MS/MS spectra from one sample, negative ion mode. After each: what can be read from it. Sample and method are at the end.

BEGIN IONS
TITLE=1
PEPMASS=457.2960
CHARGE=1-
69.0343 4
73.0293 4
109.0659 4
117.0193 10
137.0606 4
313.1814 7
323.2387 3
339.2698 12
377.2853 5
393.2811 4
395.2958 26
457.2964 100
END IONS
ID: Ion formula C28H41O5-; adduct and structure open. Likely class: Steroids and steroid derivatives.

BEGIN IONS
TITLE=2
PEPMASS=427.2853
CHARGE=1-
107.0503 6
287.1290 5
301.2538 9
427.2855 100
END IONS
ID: Ion formula C27H39O4-; adduct and structure open.

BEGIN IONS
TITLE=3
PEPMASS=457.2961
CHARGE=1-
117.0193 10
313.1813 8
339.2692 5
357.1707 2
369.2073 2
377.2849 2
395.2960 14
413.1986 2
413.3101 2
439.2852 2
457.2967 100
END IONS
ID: Ion formula C28H41O5-; adduct and structure open.

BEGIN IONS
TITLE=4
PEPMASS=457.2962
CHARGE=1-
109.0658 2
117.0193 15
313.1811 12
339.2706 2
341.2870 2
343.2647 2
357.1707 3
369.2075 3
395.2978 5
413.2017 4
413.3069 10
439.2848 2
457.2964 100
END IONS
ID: Ion formula C28H41O5-; adduct and structure open.

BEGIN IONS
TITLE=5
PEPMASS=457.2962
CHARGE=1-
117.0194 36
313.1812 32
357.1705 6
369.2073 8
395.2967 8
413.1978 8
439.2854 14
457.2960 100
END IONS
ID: Ion formula C28H41O5-; adduct and structure open.

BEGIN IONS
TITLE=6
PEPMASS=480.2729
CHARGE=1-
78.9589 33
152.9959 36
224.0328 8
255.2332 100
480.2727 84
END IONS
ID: Ion C22H43NO8P-, likely [M-H]- of C22H44NO8P; structure open. Likely class: Glycerophospholipids.
Ranked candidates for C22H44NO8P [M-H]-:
CCCCCCCCCCCCCCCC(=O)OCC(O)COP(=O)(O)OCCNC=O (in silico) 10%
CCCCCCCCCCCCCCCC(=O)OCC(COP(=O)(O)OCCN)OC=O (in silico) 7%
other 83%

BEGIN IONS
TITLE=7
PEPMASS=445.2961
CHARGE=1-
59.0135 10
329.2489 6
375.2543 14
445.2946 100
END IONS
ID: Ion formula C27H41O5-; adduct and structure open.

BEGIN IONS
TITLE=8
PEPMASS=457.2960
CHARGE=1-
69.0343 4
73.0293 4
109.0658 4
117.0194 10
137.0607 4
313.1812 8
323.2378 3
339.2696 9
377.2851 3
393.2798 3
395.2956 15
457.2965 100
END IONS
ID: Ion formula C28H41O5-; adduct and structure open.
